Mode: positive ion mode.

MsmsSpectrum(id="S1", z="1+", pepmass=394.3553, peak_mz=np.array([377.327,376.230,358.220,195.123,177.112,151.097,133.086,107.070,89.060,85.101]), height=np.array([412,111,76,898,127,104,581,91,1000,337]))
C21H48NO5+; most likely C21H44O5 as [M+NH4]+. No structure assigned. Class: Organooxygen compounds. Retention time: 761 s.
Ranked candidates for C21H44O5 [M+NH4]+: 0.13 2-[2-[2-(2-tridecoxyethoxy)ethoxy]ethoxy]ethanol, CCCCCCCCCCCCCOCCOCCOCCOCCO | 0.06 2-[2-[2-(2-tridecan-7-yloxyethoxy)ethoxy]ethoxy]ethanol, CCCCCCC(CCCCCC)OCCOCCOCCOCCO | 0.04 CCCCCCCCCCCC(C)OCCOCCOCCOCCO (in silico) | 0.77 other
Fragment ions: 377.327 C21H45O5+ (loss of NH3) | 195.123 C8H19O5+ (loss of C13H29N) | 151.097 C6H15O4+ | 107.070 C4H11O3+ | 85.101 C6H13+

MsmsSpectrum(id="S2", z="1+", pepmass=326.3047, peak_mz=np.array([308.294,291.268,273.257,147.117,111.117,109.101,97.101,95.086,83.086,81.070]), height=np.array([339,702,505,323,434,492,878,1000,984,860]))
Ion formula C20H40NO2+; adduct and structure open. Retention time: 798 s.
Fragment ions: 308.294 C20H38NO+ (loss of H2O) | 291.268 C20H35O+ (loss of H2O + NH3) | 273.257 C20H33+ (loss of 2 H2O + NH3) | 147.117 C11H15+ (loss of C9H25NO2) | 111.117 C8H15+ | 109.101 C8H13+ | 97.101 C7H13+ | 95.086 C7H11+ | 83.086 C6H11+ | 81.070 C6H9+

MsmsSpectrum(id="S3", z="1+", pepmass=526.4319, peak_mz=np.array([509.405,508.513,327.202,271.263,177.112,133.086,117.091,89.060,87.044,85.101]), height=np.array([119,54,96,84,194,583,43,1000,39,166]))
C27H60NO8+; most likely C27H56O8 as [M+NH4]+. No structure assigned. Class: Organooxygen compounds. Retention time: 794 s.
Ranked candidates for C27H56O8 [M+NH4]+: 0.19 CCCCCCCCCCCCCOCCOCCOCCOCCOCCOCCOCCO | 0.10 CCCCCCCCCCCC(C)OCCOCCOCCOCCOCCOCCOCCO (in silico) | 0.71 other
Fragment ions: 509.405 C27H57O8+ (loss of NH3) | 327.202 C14H31O8+ (loss of C13H29N) | 271.263 C17H35O2+ | 117.091 C6H13O2+ | 85.101 C6H13+

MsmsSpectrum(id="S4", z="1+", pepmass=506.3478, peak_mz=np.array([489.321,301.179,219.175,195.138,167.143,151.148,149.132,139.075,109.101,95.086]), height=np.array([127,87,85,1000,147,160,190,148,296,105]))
C29H48NO6+; most likely C29H44O6 as [M+NH4]+. No structure assigned. Retention time: 800 s.
Fragment ions: 489.321 C29H45O6+ (loss of NH3) | 301.179 C19H25O3+ | 219.175 C15H23O+ | 195.138 C12H19O2+ | 167.143 C11H19O+ | 151.148 C11H19+ | 149.132 C11H17+ | 139.075 C8H11O2+ | 109.101 C8H13+ | 95.086 C7H11+

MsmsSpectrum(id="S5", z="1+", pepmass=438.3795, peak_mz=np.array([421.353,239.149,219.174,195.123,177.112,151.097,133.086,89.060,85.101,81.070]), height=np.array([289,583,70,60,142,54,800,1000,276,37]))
C23H52NO6+; most likely C23H48O6 as [M+NH4]+. No structure assigned. Class: Organooxygen compounds. Retention time: 761 s.
Ranked candidates for C23H48O6 [M+NH4]+: 0.30 2-[2-[2-[2-(2-tridecoxyethoxy)ethoxy]ethoxy]ethoxy]ethanol, CCCCCCCCCCCCCOCCOCCOCCOCCOCCO | 0.70 other
Fragment ions: 421.353 C23H49O6+ (loss of NH3) | 239.149 C10H23O6+ (loss of C13H29N) | 219.174 C15H23O+ | 195.123 C8H19O5+ | 151.097 C6H15O4+ | 85.101 C6H13+

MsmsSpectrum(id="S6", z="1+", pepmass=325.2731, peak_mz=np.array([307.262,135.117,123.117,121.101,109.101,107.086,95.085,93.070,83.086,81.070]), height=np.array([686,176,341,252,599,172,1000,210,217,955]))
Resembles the [M+H]+ spectrum of FA 20:3 (m/z 307.2632); the precursor differs by +H2O. That gives C20H37O3+. Most simply water added: a hydrated form, or a less dehydrated ion of the same compound, position undetermined. The scaffold is a hypothesis. Retention time: 779 s.
Fragment ions: 307.262 C20H35O2+ (loss of H2O) | 135.117 C10H15+ (loss of C10H22O3) | 123.117 C9H15+ | 121.101 C9H13+ | 109.101 C8H13+ | 107.086 C8H11+ | 95.085 C7H11+ | 93.070 C7H9+ | 83.086 C6H11+ | 81.070 C6H9+

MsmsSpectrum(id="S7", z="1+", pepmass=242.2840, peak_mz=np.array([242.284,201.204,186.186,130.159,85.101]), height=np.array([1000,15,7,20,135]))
Ion formula C16H36N+; adduct and structure open. Class: Organonitrogen compounds. Retention time: 758 s.
Fragment ions: 242.284 precursor | 130.159 C8H20N+ (loss of C8H16) | 85.101 C6H13+ (loss of C10H23N)

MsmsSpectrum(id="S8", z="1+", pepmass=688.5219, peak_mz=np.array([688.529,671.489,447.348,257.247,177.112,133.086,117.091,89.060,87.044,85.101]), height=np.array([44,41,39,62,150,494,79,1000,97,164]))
C34H74NO12+; most likely C34H70O12 as [M+NH4]+. No structure assigned. Class: Organooxygen compounds. Retention time: 753 s.
Ranked candidates for C34H70O12 [M+NH4]+: 0.46 CCCCCCCCCCCCOCCOCCOCCOCCOCCOCCOCCOCCOCCOCCOCCO | 0.06 CCCCCCCCCCOCC(C)OCC(C)OCCOCCOCCOCCOCCOCCOCCOCCOCCO (in silico) | 0.48 other
Fragment ions: 257.247 C16H33O2+ | 177.112 C8H17O4+ | 133.086 C6H13O3+ | 117.091 C6H13O2+ | 89.060 C4H9O2+ | 87.044 C4H7O2+ | 85.101 C6H13+

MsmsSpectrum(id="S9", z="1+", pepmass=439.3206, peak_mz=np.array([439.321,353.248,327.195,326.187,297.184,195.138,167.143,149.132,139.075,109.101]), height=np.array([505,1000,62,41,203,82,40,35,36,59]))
Ion formula C29H43O3+; adduct and structure open. Retention time: 798 s.
Fragment ions: 439.321 precursor | 353.248 C24H33O2+ (loss of C5H10O) | 327.195 C21H27O3+ (loss of C8H16) | 297.184 C20H25O2+ (loss of C9H18O) | 195.138 C12H19O2+ | 109.101 C8H13+

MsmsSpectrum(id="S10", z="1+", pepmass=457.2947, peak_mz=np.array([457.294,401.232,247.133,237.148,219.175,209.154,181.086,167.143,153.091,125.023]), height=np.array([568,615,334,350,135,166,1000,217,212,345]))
Ion formula C28H41O5+; adduct and structure open. Retention time: 750 s.
Fragment ions: 457.294 precursor | 401.232 C24H33O5+ (loss of C4H8) | 247.133 C15H19O3+ | 237.148 C14H21O3+ | 219.175 C15H23O+ | 209.154 C13H21O2+ | 181.086 C10H13O3+ | 167.143 C11H19O+ | 153.091 C9H13O2+ | 125.023 C6H5O3+

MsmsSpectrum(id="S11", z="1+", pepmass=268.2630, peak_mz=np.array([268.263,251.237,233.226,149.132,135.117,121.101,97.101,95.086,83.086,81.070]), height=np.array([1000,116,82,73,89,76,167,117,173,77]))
Ion formula C17H34NO+; adduct and structure open. Retention time: 780 s.
Fragment ions: 268.263 precursor | 251.237 C17H31O+ (loss of NH3) | 233.226 C17H29+ (loss of H2O + NH3) | 135.117 C10H15+ (loss of C7H19NO) | 121.101 C9H13+ (loss of C8H21NO) | 97.101 C7H13+ (loss of C10H21NO) | 95.086 C7H11+ (loss of C10H23NO) | 83.086 C6H11+ (loss of C11H23NO) | 81.070 C6H9+ (loss of C11H25NO)

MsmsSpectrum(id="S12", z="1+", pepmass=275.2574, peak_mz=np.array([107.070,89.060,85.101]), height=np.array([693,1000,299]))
Ion formula C16H35O3+; adduct and structure open. Class: Organooxygen compounds. Retention time: 774 s.
Fragment ions: 107.070 C4H11O3+ (loss of C12H24) | 85.101 C6H13+ (loss of C10H22O3)

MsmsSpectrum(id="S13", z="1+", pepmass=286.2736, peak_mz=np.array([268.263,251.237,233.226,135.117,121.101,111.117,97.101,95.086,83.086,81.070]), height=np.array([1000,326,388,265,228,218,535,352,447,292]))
Ion formula C17H36NO2+; adduct and structure open. Class: Fatty Acyls. Retention time: 776 s.
Fragment ions: 268.263 C17H34NO+ (loss of H2O) | 251.237 C17H31O+ (loss of H2O + NH3) | 233.226 C17H29+ (loss of 2 H2O + NH3) | 135.117 C10H15+ (loss of C7H21NO2) | 121.101 C9H13+ (loss of C8H23NO2) | 111.117 C8H15+ (loss of C9H21NO2) | 97.101 C7H13+ (loss of C10H23NO2) | 95.086 C7H11+ (loss of C10H25NO2) | 83.086 C6H11+ | 81.070 C6H9+

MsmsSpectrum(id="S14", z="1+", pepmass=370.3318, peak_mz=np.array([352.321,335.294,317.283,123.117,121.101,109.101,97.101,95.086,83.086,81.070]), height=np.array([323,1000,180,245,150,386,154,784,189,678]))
Ion formula C22H44NO3+; adduct and structure open. Retention time: 755 s.
Fragment ions: 352.321 C22H42NO2+ (loss of H2O) | 335.294 C22H39O2+ (loss of H2O + NH3) | 317.283 C22H37O+ (loss of 2 H2O + NH3) | 123.117 C9H15+ | 121.101 C9H13+ | 109.101 C8H13+ | 97.101 C7H13+ | 95.086 C7H11+ | 83.086 C6H11+ | 81.070 C6H9+

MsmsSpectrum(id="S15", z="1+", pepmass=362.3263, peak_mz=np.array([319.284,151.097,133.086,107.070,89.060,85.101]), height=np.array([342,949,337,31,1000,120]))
Ion formula C20H44NO4+; adduct and structure open. Class: Organooxygen compounds. Retention time: 772 s.
Fragment ions: 319.284 C18H39O4+ (loss of C2H5N) | 151.097 C6H15O4+ | 85.101 C6H13+

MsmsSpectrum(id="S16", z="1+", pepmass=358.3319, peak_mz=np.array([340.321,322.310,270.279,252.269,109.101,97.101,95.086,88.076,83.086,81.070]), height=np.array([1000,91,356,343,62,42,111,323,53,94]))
C21H44NO3+; most likely C21H43NO3 as [M+H]+. No structure assigned. Class: Sphingolipids. Retention time: 774 s.
Fragment ions: 340.321 C21H42NO2+ (loss of H2O) | 322.310 C21H40NO+ (loss of 2 H2O) | 270.279 C17H36NO+ (loss of C4H8O2) | 252.269 C17H34N+ (loss of C4H10O3) | 109.101 C8H13+ | 97.101 C7H13+ | 95.086 C7H11+ | 88.076 C4H10NO+ | 83.086 C6H11+ | 81.070 C6H9+

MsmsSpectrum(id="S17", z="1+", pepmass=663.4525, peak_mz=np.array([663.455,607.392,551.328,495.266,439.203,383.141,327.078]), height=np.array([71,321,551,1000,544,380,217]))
Neutral formula C42H63O4P ([M+H]+); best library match Tris(2,4-di-tert-butylphenyl)phosphate, SMILES CC(C)(C)c1ccc(OP(=O)(Oc2ccc(C(C)(C)C)cc2C(C)(C)C)Oc2ccc(C(C)(C)C)cc2C(C)(C)C)c(C(C)(C)C)c1. Belongs to Organic phosphoric acids and derivatives. Retention time: 782 s.
Fragment ions: 663.455 precursor | 607.392 C38H56O4P+ (loss of C4H8) | 551.328 C34H48O4P+ (loss of C8H16) | 495.266 C30H40O4P+ (loss of C12H24) | 439.203 C26H32O4P+ | 383.141 C22H24O4P+

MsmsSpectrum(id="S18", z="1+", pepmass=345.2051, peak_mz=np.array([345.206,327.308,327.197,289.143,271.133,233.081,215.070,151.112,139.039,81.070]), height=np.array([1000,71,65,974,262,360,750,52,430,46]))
Ion formula C21H29O4+; adduct and structure open. Retention time: 791 s.
Fragment ions: 345.206 precursor | 327.197 C21H27O3+ (loss of H2O) | 289.143 C17H21O4+ (loss of C4H8) | 271.133 C17H19O3+ (loss of C4H10O) | 233.081 C13H13O4+ (loss of C8H16) | 215.070 C13H11O3+ (loss of C8H18O) | 151.112 C10H15O+ (loss of C11H14O3) | 139.039 C7H7O3+ | 81.070 C6H9+

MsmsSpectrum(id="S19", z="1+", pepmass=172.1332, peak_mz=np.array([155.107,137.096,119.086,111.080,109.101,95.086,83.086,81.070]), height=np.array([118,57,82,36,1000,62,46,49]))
C9H18NO2+; most likely C9H14O2 as [M+NH4]+. No structure assigned. Retention time: 763 s.
Fragment ions: 155.107 C9H15O2+ (loss of NH3) | 137.096 C9H13O+ (loss of H2O + NH3) | 119.086 C9H11+ (loss of 2 H2O + NH3) | 109.101 C8H13+ (loss of CH5NO2) | 95.086 C7H11+ (loss of C2H7NO2) | 83.086 C6H11+ (loss of C3H7NO2) | 81.070 C6H9+ (loss of C3H9NO2)

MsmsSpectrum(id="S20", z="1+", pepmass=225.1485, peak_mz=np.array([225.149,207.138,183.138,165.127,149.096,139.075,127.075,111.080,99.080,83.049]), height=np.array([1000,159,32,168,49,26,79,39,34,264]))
Ion formula C13H21O3+; adduct and structure open. Retention time: 783 s.
Fragment ions: 225.149 precursor | 207.138 C13H19O2+ (loss of H2O) | 183.138 C11H19O2+ (loss of C2H2O) | 165.127 C11H17O+ (loss of C2H4O2) | 149.096 C10H13O+ (loss of C3H8O2) | 139.075 C8H11O2+ (loss of C5H10O) | 127.075 C7H11O2+ (loss of C6H10O) | 111.080 C7H11O+ (loss of C6H10O2) | 99.080 C6H11O+ (loss of C7H10O2) | 83.049 C5H7O+ (loss of C8H14O2)

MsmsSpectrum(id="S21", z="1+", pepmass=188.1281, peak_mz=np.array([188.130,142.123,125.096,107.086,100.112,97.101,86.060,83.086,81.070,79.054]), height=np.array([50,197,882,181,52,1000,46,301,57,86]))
C9H18NO3+; most likely C9H17NO3 as [M+H]+. No structure assigned. Retention time: 763 s.
Fragment ions: 188.130 precursor | 142.123 C8H16NO+ (loss of CH2O2) | 125.096 C8H13O+ (loss of CH5NO2) | 107.086 C8H11+ (loss of CH7NO3) | 100.112 C6H14N+ (loss of C3H4O3) | 97.101 C7H13+ (loss of C2H5NO3) | 86.060 C4H8NO+ (loss of C5H10O2) | 83.086 C6H11+ (loss of C3H7NO3) | 81.070 C6H9+ (loss of C3H9NO3) | 79.054 C6H7+ (loss of C3H11NO3)

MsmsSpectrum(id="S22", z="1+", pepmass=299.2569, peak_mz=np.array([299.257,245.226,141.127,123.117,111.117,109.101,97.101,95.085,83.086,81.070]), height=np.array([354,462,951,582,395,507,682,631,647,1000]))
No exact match. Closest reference: FA 18:2 ([M+H]+ 281.2475), shifted by +18.0106 (+H2O). That gives C18H35O3+. Most simply water added: a hydrated form, or a less dehydrated ion of the same compound, position undetermined. Treat the relationship as a lead only. Retention time: 758 s.
Fragment ions: 299.257 precursor | 245.226 C18H29+ (loss of 3 H2O) | 141.127 C9H17O+ (loss of C9H18O2) | 123.117 C9H15+ (loss of C9H20O3) | 111.117 C8H15+ (loss of C10H20O3) | 109.101 C8H13+ (loss of C10H22O3) | 97.101 C7H13+ | 95.085 C7H11+ | 83.086 C6H11+ | 81.070 C6H9+

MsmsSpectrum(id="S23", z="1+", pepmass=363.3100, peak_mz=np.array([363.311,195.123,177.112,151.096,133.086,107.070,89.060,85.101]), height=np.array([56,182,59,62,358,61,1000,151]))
Ion formula C20H43O5+; adduct and structure open. Class: Organooxygen compounds. Retention time: 769 s.
Fragment ions: 363.311 precursor | 195.123 C8H19O5+ (loss of C12H24) | 151.096 C6H15O4+ | 107.070 C4H11O3+ | 85.101 C6H13+

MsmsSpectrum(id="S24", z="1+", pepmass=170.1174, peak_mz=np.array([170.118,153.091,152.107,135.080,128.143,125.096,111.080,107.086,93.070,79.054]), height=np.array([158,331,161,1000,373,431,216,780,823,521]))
Ion formula C9H16NO2+; adduct and structure open. Retention time: 754 s.
Fragment ions: 170.118 precursor | 153.091 C9H13O2+ (loss of NH3) | 152.107 C9H14NO+ (loss of H2O) | 135.080 C9H11O+ (loss of H2O + NH3) | 125.096 C8H13O+ (loss of CH3NO) | 111.080 C7H11O+ (loss of C2H5NO) | 107.086 C8H11+ (loss of CH5NO2) | 93.070 C7H9+ (loss of C2H7NO2) | 79.054 C6H7+ (loss of C3H9NO2)

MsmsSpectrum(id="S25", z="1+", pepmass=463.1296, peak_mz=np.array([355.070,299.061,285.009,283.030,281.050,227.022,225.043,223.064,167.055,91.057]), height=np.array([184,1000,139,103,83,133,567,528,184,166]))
Ion formula C23H22F3N2O3S+; adduct and structure open. Retention time: 751 s.
Fragment ions: 283.030 C15H9NO3S+• | 91.057 C4H11S+

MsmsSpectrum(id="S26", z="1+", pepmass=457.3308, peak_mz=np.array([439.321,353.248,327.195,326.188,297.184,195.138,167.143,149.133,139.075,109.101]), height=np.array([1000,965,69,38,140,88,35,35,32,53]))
Ion formula C29H45O4+; adduct and structure open. Retention time: 798 s.
Fragment ions: 439.321 C29H43O3+ (loss of H2O) | 353.248 C24H33O2+ (loss of C5H12O2) | 327.195 C21H27O3+ (loss of C8H18O) | 297.184 C20H25O2+ (loss of C9H20O2) | 195.138 C12H19O2+ | 109.101 C8H13+

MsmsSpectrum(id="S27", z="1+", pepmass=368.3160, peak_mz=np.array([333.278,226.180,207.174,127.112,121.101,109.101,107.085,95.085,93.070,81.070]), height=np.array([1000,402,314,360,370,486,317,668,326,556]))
C22H42NO3+; most likely C22H41NO3 as [M+H]+. No structure assigned. Retention time: 758 s.
Fragment ions: 333.278 C22H37O2+ (loss of H2O + NH3) | 226.180 C13H24NO2+ (loss of C9H18O) | 207.174 C14H23O+ (loss of C8H19NO2) | 127.112 C8H15O+ | 121.101 C9H13+ | 109.101 C8H13+ | 107.085 C8H11+ | 95.085 C7H11+ | 93.070 C7H9+ | 81.070 C6H9+

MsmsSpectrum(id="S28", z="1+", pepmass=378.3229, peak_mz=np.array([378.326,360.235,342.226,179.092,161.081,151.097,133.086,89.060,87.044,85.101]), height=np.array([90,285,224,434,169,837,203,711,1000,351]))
C20H44NO5+; most likely C20H40O5 as [M+NH4]+. No structure assigned. Retention time: 799 s.
Fragment ions: 378.326 precursor | 179.092 C7H15O5+ (loss of C13H29N) | 161.081 C7H13O4+ | 151.097 C6H15O4+ | 87.044 C4H7O2+ | 85.101 C6H13+

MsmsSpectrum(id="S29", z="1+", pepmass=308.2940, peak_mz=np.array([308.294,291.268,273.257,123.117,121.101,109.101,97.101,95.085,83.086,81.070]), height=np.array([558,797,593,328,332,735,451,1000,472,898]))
Ion formula C20H38NO+; adduct and structure open. Retention time: 797 s.
Fragment ions: 308.294 precursor | 291.268 C20H35O+ (loss of NH3) | 273.257 C20H33+ (loss of H2O + NH3) | 123.117 C9H15+ (loss of C11H23NO) | 121.101 C9H13+ (loss of C11H25NO) | 109.101 C8H13+ (loss of C12H25NO) | 97.101 C7H13+ | 95.085 C7H11+ | 83.086 C6H11+ | 81.070 C6H9+

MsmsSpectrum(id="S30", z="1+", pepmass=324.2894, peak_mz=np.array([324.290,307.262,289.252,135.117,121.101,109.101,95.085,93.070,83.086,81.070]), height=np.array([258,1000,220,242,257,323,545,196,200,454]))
Ion formula C20H38NO2+; adduct and structure open. Retention time: 756 s.
Fragment ions: 324.290 precursor | 307.262 C20H35O2+ (loss of NH3) | 289.252 C20H33O+ (loss of H2O + NH3) | 135.117 C10H15+ (loss of C10H23NO2) | 121.101 C9H13+ | 109.101 C8H13+ | 95.085 C7H11+ | 93.070 C7H9+ | 83.086 C6H11+ | 81.070 C6H9+

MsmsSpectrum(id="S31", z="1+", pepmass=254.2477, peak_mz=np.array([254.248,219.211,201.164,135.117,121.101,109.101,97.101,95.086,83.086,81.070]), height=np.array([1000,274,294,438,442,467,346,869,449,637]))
Ion formula C16H32NO+; adduct and structure open. Retention time: 753 s.
Fragment ions: 254.248 precursor | 219.211 C16H27+ (loss of H2O + NH3) | 135.117 C10H15+ (loss of C6H17NO) | 121.101 C9H13+ (loss of C7H19NO) | 109.101 C8H13+ (loss of C8H19NO) | 97.101 C7H13+ (loss of C9H19NO) | 95.086 C7H11+ (loss of C9H21NO) | 83.086 C6H11+ (loss of C10H21NO) | 81.070 C6H9+ (loss of C10H23NO)

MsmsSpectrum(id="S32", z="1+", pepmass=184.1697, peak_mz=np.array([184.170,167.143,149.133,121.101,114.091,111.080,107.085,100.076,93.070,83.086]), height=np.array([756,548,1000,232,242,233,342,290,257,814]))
Ion formula C11H22NO+; adduct and structure open. Retention time: 796 s.
Ranked candidates for C11H23NO2 [M+H-H2O]+: 0.05 3-hydroxyundecanamide, CCCCCCCCC(O)CC(N)=O | 0.95 other
Fragment ions: 184.170 precursor | 167.143 C11H19O+ (loss of NH3) | 149.133 C11H17+ (loss of H2O + NH3) | 121.101 C9H13+ (loss of C2H9NO) | 114.091 C6H12NO+ (loss of C5H10) | 111.080 C7H11O+ (loss of C4H11N) | 107.085 C8H11+ (loss of C3H11NO) | 100.076 C5H10NO+ (loss of C6H12) | 93.070 C7H9+ (loss of C4H13NO) | 83.086 C6H11+ (loss of C5H11NO)

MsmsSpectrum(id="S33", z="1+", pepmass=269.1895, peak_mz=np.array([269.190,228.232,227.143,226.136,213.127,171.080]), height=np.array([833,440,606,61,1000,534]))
Ion formula C19H25O+; adduct and structure open. Retention time: 755 s.
Fragment ions: 269.190 precursor | 227.143 C16H19O+ (loss of C3H6) | 213.127 C15H17O+ (loss of C4H8) | 171.080 C12H11O+ (loss of C7H14)

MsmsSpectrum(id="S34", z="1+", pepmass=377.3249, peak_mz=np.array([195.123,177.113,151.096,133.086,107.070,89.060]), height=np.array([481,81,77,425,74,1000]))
C21H45O5+; most likely C21H44O5 as [M+H]+. No structure assigned. Class: Organooxygen compounds. Retention time: 786 s.
Ranked candidates for C21H44O5 [M+H]+: 0.46 2-[2-[2-(2-tridecoxyethoxy)ethoxy]ethoxy]ethanol, CCCCCCCCCCCCCOCCOCCOCCOCCO | 0.03 2-[2-[2-[2-(11-methyldodecoxy)ethoxy]ethoxy]ethoxy]ethanol, CC(C)CCCCCCCCCCOCCOCCOCCOCCO | 0.51 other
Fragment ions: 195.123 C8H19O5+ (loss of C13H26) | 151.096 C6H15O4+ | 107.070 C4H11O3+

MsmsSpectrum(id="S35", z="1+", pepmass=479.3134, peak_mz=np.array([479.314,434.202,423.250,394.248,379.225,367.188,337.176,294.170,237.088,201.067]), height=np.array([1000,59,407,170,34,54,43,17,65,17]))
Ion formula C29H44NaO4+; adduct and structure open. This ion alone may not settle the call. Retention time: 791 s.
Fragment ions: 479.314 precursor | 423.250 C25H36NaO4+ (loss of C4H8) | 379.225 C23H32NaO3+ (loss of C6H12O) | 367.188 C21H28NaO4+ (loss of C8H16) | 337.176 C20H26NaO3+ (loss of C9H18O) | 237.088 C14H14NaO2+

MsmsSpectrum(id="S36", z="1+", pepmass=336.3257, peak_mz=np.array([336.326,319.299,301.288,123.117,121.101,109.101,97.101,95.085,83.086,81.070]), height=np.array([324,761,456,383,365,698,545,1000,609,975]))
C22H42NO+; most likely C22H41NO as [M+H]+. No structure assigned. Retention time: 801 s.
Fragment ions: 336.326 precursor | 319.299 C22H39O+ (loss of NH3) | 301.288 C22H37+ (loss of H2O + NH3) | 123.117 C9H15+ | 121.101 C9H13+ | 109.101 C8H13+ | 97.101 C7H13+ | 95.085 C7H11+ | 83.086 C6H11+ | 81.070 C6H9+

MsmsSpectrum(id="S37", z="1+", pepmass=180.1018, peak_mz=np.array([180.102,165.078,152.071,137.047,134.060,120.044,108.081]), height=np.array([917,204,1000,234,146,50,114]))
C10H14NO2+; most likely C10H13NO2 as [M+H]+. No structure assigned. Class: Benzene and substituted derivatives. Retention time: 777 s.
Ranked candidates for C10H13NO2 [M+H]+: 0.33 ethyl 4-(methylamino)benzoate, CCOC(=O)c1ccc(NC)cc1 | 0.67 other
Fragment ions: 180.102 precursor | 165.078 C9H11NO2+• | 152.071 C8H10NO2+ (loss of C2H4) | 137.047 C7H7NO2+• | 134.060 C8H8NO+ (loss of C2H6O) | 120.044 C7H6NO+ (loss of C3H8O) | 108.081 C7H10N+ (loss of C3H4O2)

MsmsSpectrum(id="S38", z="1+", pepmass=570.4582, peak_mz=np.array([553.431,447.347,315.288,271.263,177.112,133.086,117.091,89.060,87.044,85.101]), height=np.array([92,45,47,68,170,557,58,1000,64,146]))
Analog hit: Polidocanol | CCCCCCCCCCCCOCCOCCOCCOCCOCCOCCOCCOCCOCCO | [M+NH4]+ | delta -30.0106 | -CH2O. That gives C29H60O9 ([M+NH4]+). Treat the relationship as a lead only. Retention time: 793 s.
Fragment ions: 553.431 C29H61O9+ (loss of NH3) | 271.263 C17H35O2+ | 177.112 C8H17O4+ | 133.086 C6H13O3+ | 117.091 C6H13O2+ | 89.060 C4H9O2+ | 87.044 C4H7O2+ | 85.101 C6H13+
